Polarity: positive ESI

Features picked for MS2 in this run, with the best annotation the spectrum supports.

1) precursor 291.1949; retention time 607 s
81.0699 12 C6H9+
89.0597 11
95.0854 12 C7H11+
99.0439 17 C5H7O2+
107.0853 12 C8H11+
109.1011 11 C8H13+
121.1011 10 C9H13+
249.1845 50 C16H25O2+ loss of C2H2O
273.1844 24 C18H25O2+ loss of H2O
291.1944 100 precursor
Interpretation: The ion is C18H27O3+. Estimated probability 1.00.

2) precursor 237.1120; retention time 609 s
111.0439 29 C6H7O2+
153.0544 36 C8H9O3+ loss of C5H8O
163.1115 10 C11H15O+ loss of C2H2O3
181.0493 53 C9H9O4+ loss of C4H8
181.1220 12 C11H17O2+ loss of C2O2
191.1063 58 C12H15O2+ loss of CH2O2
195.1012 13 C11H15O3+ loss of C2H2O
209.1169 100 C12H17O3+ loss of CO
219.1014 19 C13H15O3+ loss of H2O
237.1115 61 precursor
Interpretation: The ion is C13H17O4+. Estimated probability 0.99.

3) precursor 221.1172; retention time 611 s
125.0594 7 C7H9O2+ loss of C6H8O
133.1011 6
137.0595 36 C8H9O2+ loss of C5H8O
151.1116 7 C10H15O+ loss of C3H2O2
161.0959 8 C11H13O+ loss of C2H4O2
165.0544 36 C9H9O3+ loss of C4H8
175.1116 8 C12H15O+ loss of CH2O2
179.1063 4 C11H15O2+ loss of C2H2O
193.1220 24 C12H17O2+ loss of CO
221.1170 100 precursor
Interpretation: The ion is C13H17O3+. Estimated probability 1.00.

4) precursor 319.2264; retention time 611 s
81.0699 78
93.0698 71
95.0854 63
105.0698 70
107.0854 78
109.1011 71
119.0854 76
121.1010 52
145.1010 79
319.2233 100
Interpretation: Unassigned.

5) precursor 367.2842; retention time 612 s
85.1012 100 C6H13+
107.0854 16 C8H11+
119.0854 22 C9H11+
145.1010 15 C11H13+
173.1322 16 C13H17+
175.1478 23 C13H19+
187.1479 17 C14H19+
301.2517 27 C21H33O+ loss of CH6O3
313.2515 16 C22H33O+ loss of 3 H2O
331.2624 21 C22H35O2+ loss of 2 H2O
Interpretation: The ion is C22H39O4+. Estimated probability 1.00.

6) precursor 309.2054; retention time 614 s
85.0285 17 C4H5O2+
95.0854 23 C7H11+
109.1011 23 C8H13+
115.0389 100 C5H7O3+
175.1116 27 C12H15O+
193.1223 25 C12H17O2+
221.1169 76 C13H17O3+ loss of C5H12O
235.1690 28 C15H23O2+ loss of C3H6O2
253.1437 27 C14H21O4+ loss of C4H8
291.1954 20 C18H27O3+ loss of H2O
Interpretation: The ion is C18H29O4+. Estimated probability 1.00.

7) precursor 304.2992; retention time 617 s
80.0495 5 C5H6N+
91.0541 33 C7H7+
113.0594 1
212.2369 20 C14H30N+ loss of C7H8
304.2990 100 precursor
Interpretation: Benzododecinium, CCCCCCCCCCCC[N+](C)(C)Cc1ccccc1 or a close isomer (C21H38N, [M]+). Class: Benzene and substituted derivatives. Estimated probability 0.97.
Possible structures for C21H38N [M]+ (probability): 0.97 Benzododecinium, CCCCCCCCCCCC[N+](C)(C)Cc1ccccc1 | 0.03 something else

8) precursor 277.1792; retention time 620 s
137.0594 5 C8H9O2+
161.0600 4 C10H9O2+
161.0958 100 C11H13O+
163.0750 9 C10H11O2+
165.0543 37 C9H9O3+
175.1114 27 C12H15O+
179.1063 25 C11H15O2+ loss of C6H10O
203.1062 69 C13H15O2+ loss of C4H10O
219.1376 11 C14H19O2+ loss of C3H6O
221.1168 81 C13H17O3+ loss of C4H8
Interpretation: The ion is C17H25O3+. Estimated probability 1.00.
Possible structures for C17H24O3 [M+H]+ (probability): 0.10 CC(C)(C)C1=CC(=CC(=O)CO)C=C(C(C)(C)C)C1=O | 0.90 something else

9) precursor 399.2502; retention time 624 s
83.0856 25 C6H11+
98.9840 17 H4O4P+
101.0960 34 C6H13O+ (*CCOCCCC)
124.9996 6 C2H6O4P+
143.0102 16 C2H8O5P+
199.0727 100 C6H16O5P+
225.0882 2 C8H18O5P+
243.0990 3 C8H20O6P+
299.1609 39 C12H28O6P+ (*OP(=O)(OCCOCCCC)OCCOCCCC)
399.2501 6 precursor
Interpretation: [M+H]+, C18H39O7P, CCCCOCCOP(=O)(OCCOCCCC)OCCOCCCC, Tri(butoxyethyl)phosphate [level 2] No standard was run, so an isomer is possible.

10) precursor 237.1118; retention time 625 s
111.0439 33 C6H7O2+
125.0595 11 C7H9O2+
153.0544 40 C8H9O3+ loss of C5H8O
163.0388 11 C9H7O3+ loss of C4H10O
181.0492 71 C9H9O4+ loss of C4H8
191.1063 29 C12H15O2+ loss of CH2O2
195.1012 17 C11H15O3+ loss of C2H2O
209.1170 100 C12H17O3+ loss of CO
219.1013 17 C13H15O3+ loss of H2O
237.1117 74 precursor
Interpretation: The ion is C13H17O4+. Estimated probability 0.99.

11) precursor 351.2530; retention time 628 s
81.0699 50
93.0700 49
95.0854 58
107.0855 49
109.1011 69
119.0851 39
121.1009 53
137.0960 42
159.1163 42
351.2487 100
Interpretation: Unassigned.

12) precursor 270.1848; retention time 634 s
172.1116 5 C12H14N+ loss of C6H10O
184.1117 6 C13H14N+ loss of C5H10O
186.1269 2
199.1352 1
200.1430 18 C14H18N+ loss of C4H6O
213.1512 1
214.1587 20 C15H20N+ loss of C3H4O
242.1900 100 C17H24N+ loss of CO
270.1847 76 precursor
Interpretation: C18H24NO+; most likely C18H23NO as [M+H]+. No structure assigned. Estimated probability 0.81.

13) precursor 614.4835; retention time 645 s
89.0596 14 C4H9O2+
101.0960 10 C6H13O+
115.1116 57 C7H15O+
117.0908 35 C6H13O2+
133.0857 12
173.1534 100 C10H21O2+
175.1326 8 C9H19O3+
227.2002 24 C14H27O2+
231.1950 10 C13H27O3+
447.3456 7
Interpretation: C31H68NO10+; most likely C31H64O10 as [M+NH4]+. No structure assigned. Estimated probability 0.97.
Possible structures for C31H64O10 [M+NH4]+ (probability): 0.43 CCCCOCC(C)OCC(C)OCC(C)OCC(C)OCC(C)OCC(C)OCC(C)OCC(C)OCC(C)O | 0.14 CCCCOC(C)COC(C)COC(C)COC(C)COC(C)COC(C)COC(C)COC(C)COC(C)CO | 0.43 something else

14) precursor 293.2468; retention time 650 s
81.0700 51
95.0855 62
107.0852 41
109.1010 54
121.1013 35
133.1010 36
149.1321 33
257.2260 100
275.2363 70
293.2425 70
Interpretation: Unknown.

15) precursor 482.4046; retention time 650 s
81.0699 5 C6H9+
85.1012 29 C6H13+
89.0596 100
109.1013 5 C8H13+
133.0857 66
177.1121 23
227.2005 15 C14H27O2+
283.1742 29 C12H27O7+
450.2815 11
465.3781 30 C25H53O7+ loss of NH3
Interpretation: C25H56NO7+; most likely C25H52O7 as [M+NH4]+. No structure assigned. Class: Organooxygen compounds. Estimated probability 0.95.
Possible structures for C25H52O7 [M+NH4]+ (probability): 0.30 CCCCCCCCCCCCCOCCOCCOCCOCCOCCOCCO | 0.09 CC(C)CCCCCCCCCCOCCOCCOCCOCCOCCOCCO | 0.61 something else

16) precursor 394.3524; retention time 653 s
85.0648 12 C5H9O+
85.1012 37 C6H13+
89.0596 100
113.0959 15 C7H13O+
133.0857 56
149.0232 14
151.0963 10 C6H15O4+
177.1120 14
195.1224 77 C8H19O5+
377.3258 63 C21H45O5+ loss of NH3
Interpretation: C21H48NO5+; most likely C21H44O5 as [M+NH4]+. No structure assigned. Class: Organooxygen compounds. Estimated probability 0.97.
Possible structures for C21H44O5 [M+NH4]+ (probability): 0.39 2-[2-[2-(2-tridecoxyethoxy)ethoxy]ethoxy]ethanol, CCCCCCCCCCCCCOCCOCCOCCOCCO | 0.11 2-[2-[2-[2-(11-methyldodecoxy)ethoxy]ethoxy]ethoxy]ethanol, CC(C)CCCCCCCCCCOCCOCCOCCOCCO | 0.03 CCCCCCCCCC(C)CCOCCOCCOCCOCCO (in silico) | 0.47 something else

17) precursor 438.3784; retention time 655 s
81.0700 8 C6H9+
85.1013 23 C6H13+
89.0597 100
109.1010 9 C8H13+
133.0858 73
149.0233 40
177.1123 14
227.1999 11 C14H27O2+
239.1486 61 C10H23O6+
421.3523 24 C23H49O6+ loss of NH3
Interpretation: C23H52NO6+; most likely C23H48O6 as [M+NH4]+. No structure assigned. Estimated probability 0.96.
Possible structures for C23H48O6 [M+NH4]+ (probability): 0.27 2-[2-[2-[2-(2-tridecoxyethoxy)ethoxy]ethoxy]ethoxy]ethanol, CCCCCCCCCCCCCOCCOCCOCCOCCOCCO | 0.73 something else

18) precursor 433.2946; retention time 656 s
81.0699 17 C6H9+
83.0492 31 C5H7O+
93.0698 15 C7H9+
95.0854 17 C7H11+
97.0647 15 C6H9O+
107.0854 17 C8H11+
119.0855 15 C9H11+
125.0595 21 C7H9O2+
135.1165 17 C10H15+
143.0701 100 C7H11O3+
Interpretation: The ion is C26H41O5+. Estimated probability 1.00.

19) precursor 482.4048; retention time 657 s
81.0700 8 C6H9+
85.1012 22 C6H13+
89.0596 100
133.0857 67
177.1120 20
227.2001 26 C14H27O2+
283.1741 31 C12H27O7+
360.3239 13
450.3036 10
465.3775 17 C25H53O7+ loss of NH3
Interpretation: C25H56NO7+; most likely C25H52O7 as [M+NH4]+. No structure assigned. Class: Organooxygen compounds. Estimated probability 0.93.
Possible structures for C25H52O7 [M+NH4]+ (probability): 0.30 CCCCCCCCCCCCCOCCOCCOCCOCCOCCOCCO | 0.09 CC(C)CCCCCCCCCCOCCOCCOCCOCCOCCOCCO | 0.61 something else

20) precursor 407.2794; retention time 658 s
81.0698 23 C6H9+
91.0540 19 C7H7+
93.0698 19 C7H9+
95.0854 26 C7H11+
107.0853 21 C8H11+
109.1011 34 C8H13+
123.1163 18 C9H15+
133.1011 20
149.0232 100 C8H5O3+
167.0851 37 C13H11+
Interpretation: The ion is C24H39O5+. Estimated probability 1.00.

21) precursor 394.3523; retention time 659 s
85.1012 23 C6H13+
89.0596 100
95.0853 4
107.0701 8 C4H11O3+
133.0857 51
151.0964 9 C6H15O4+
177.1120 14
195.1224 87 C8H19O5+
227.2002 3
377.3256 35 C21H45O5+ loss of NH3
Interpretation: C21H48NO5+; most likely C21H44O5 as [M+NH4]+. No structure assigned. Class: Organooxygen compounds. Estimated probability 0.94.
Possible structures for C21H44O5 [M+NH4]+ (probability): 0.13 2-[2-[2-(2-tridecoxyethoxy)ethoxy]ethoxy]ethanol, CCCCCCCCCCCCCOCCOCCOCCOCCO | 0.06 2-[2-[2-(2-tridecan-7-yloxyethoxy)ethoxy]ethoxy]ethanol, CCCCCCC(CCCCCC)OCCOCCOCCOCCO | 0.04 CCCCCCCCCCCC(C)OCCOCCOCCOCCO (in silico) | 0.77 something else

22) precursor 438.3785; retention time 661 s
85.1012 19 C6H13+
89.0596 100
117.0908 10 C6H13O2+
133.0857 73
149.0229 5
177.1119 11
227.2002 5 C14H27O2+
239.1485 54 C10H23O6+
283.2051 5
421.3518 21 C23H49O6+ loss of NH3
Interpretation: C23H52NO6+; most likely C23H48O6 as [M+NH4]+. No structure assigned. Class: Organooxygen compounds. Estimated probability 0.97.
Possible structures for C23H48O6 [M+NH4]+ (probability): 0.30 2-[2-[2-[2-(2-tridecoxyethoxy)ethoxy]ethoxy]ethoxy]ethanol, CCCCCCCCCCCCCOCCOCCOCCOCCOCCO | 0.70 something else

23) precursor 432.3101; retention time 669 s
95.0490 10 C6H7O+
98.0963 13 C6H12N+
109.1010 18 C8H13+
121.1010 12 C9H13+
133.1010 10
147.0802 14 C10H11O+
179.1428 13 C12H19O+
396.2890 20 C26H38NO2+ loss of 2 H2O
414.2996 100 C26H40NO3+ loss of H2O
432.3101 75 precursor
Interpretation: The ion is C26H42NO4+. Estimated probability 1.00.

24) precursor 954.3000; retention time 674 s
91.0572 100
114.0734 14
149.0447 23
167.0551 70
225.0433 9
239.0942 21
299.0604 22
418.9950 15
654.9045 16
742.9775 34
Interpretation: Unknown.

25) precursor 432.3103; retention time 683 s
98.0963 13 C6H12N+
109.1011 23 C8H13+
121.1010 15 C9H13+
133.1009 12
147.0802 14 C10H11O+
149.1324 13 C11H17+
151.1115 15 C10H15O+
396.2892 24 C26H38NO2+ loss of 2 H2O
414.2996 100 C26H40NO3+ loss of H2O
432.3100 62 precursor
Interpretation: The ion is C26H42NO4+. Estimated probability 1.00.

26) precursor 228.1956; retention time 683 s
81.0699 46 C6H9+
83.0856 43 C6H11+
95.0854 100 C7H11+
97.1011 33 C7H13+
109.1010 54 C8H13+
116.9515 45
134.9618 27
163.9650 66
175.1479 76 C13H19+ loss of 2 H2O + NH3
193.1588 31 C13H21O+ loss of H2O + NH3
Interpretation: The ion is C13H26NO2+. Estimated probability 0.99.

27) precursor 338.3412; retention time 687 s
81.0700 33 C6H9+
83.0854 47 C6H11+
95.0853 35 C7H11+
97.1010 42 C7H13+
109.1012 22 C8H13+
121.1012 24 C9H13+
135.1167 23 C10H15+
303.3030 38 C22H39+ loss of H2O + NH3
321.3149 43 C22H41O+ loss of NH3
338.3412 100 precursor
Interpretation: The ion is C22H44NO+. Class: Fatty Acyls. Estimated probability 1.00.

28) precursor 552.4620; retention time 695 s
76.0394 100 C2H6NO2+
81.0699 15 C6H9+
83.0855 15 C6H11+
97.1011 15 C7H13+
121.1010 24 C9H13+
135.1166 17 C10H15+
219.2106 15 C16H27+
237.2210 27 C16H29O+
312.2523 76 C18H34NO3+
330.2635 15 C18H36NO4+
Interpretation: The ion is C33H62NO5+. Class: Carboxylic acids and derivatives. Estimated probability 0.99.

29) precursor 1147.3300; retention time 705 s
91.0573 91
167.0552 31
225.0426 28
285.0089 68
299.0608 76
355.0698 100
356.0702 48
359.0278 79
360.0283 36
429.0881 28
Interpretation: No annotation.

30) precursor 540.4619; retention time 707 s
76.0394 100 C2H6NO2+
83.0855 19 C6H11+
95.0852 15 C7H11+
97.1010 17 C7H13+
121.1009 20 C9H13+
135.1165 19 C10H15+
223.2052 26 C15H27O+
298.2368 61 C17H32NO3+
312.2521 31 C18H34NO3+
316.2473 19 C17H34NO4+
Interpretation: The ion is C32H62NO5+. Class: Carboxylic acids and derivatives. Estimated probability 1.00.

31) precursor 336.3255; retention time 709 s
81.0699 98 C6H9+
83.0855 72 C6H11+
95.0853 93 C7H11+
97.1010 54 C7H13+
109.1008 61 C8H13+
121.1011 34 C9H13+
123.1166 35 C9H15+
301.2882 42 C22H37+ loss of H2O + NH3
319.2987 100 C22H39O+ loss of NH3
336.3253 44 precursor
Interpretation: The ion is C22H42NO+. Estimated probability 0.99.

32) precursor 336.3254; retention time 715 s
81.0698 67 C6H9+
83.0854 56 C6H11+
85.1012 25 C6H13+
95.0854 100 C7H11+
97.1012 33 C7H13+
109.1012 61 C8H13+
121.1008 29 C9H13+
301.2878 52 C22H37+ loss of H2O + NH3
319.2991 71 C22H39O+ loss of NH3
336.3266 39 precursor
Interpretation: The ion is C22H42NO+. Estimated probability 0.99.

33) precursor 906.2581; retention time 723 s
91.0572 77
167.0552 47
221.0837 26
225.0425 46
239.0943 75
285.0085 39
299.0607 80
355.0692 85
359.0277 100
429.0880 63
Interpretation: Unknown.

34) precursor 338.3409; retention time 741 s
81.0698 59 C6H9+
83.0854 89 C6H11+
95.0852 68 C7H11+
97.1008 100 C7H13+
109.1008 44 C8H13+
111.1164 47 C8H15+
121.1007 44 C9H13+
135.1163 51 C10H15+
321.3139 44 C22H41O+ loss of NH3
338.3404 98 precursor
Interpretation: The ion is C22H44NO+. Possibly formed in the source. Estimated probability 1.00.

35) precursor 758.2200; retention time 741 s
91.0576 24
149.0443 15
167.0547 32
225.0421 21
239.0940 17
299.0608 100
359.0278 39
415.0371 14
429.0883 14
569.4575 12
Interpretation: Unknown.

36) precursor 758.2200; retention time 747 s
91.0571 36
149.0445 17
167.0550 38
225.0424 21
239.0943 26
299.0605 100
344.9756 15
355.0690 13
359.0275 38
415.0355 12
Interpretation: Not annotated.

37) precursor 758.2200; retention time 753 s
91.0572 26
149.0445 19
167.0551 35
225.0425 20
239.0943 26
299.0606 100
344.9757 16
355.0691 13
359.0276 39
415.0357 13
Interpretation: No annotation.

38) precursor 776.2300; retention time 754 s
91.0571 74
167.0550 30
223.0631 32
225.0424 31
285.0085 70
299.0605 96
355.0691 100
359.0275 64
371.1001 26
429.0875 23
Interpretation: No annotation.
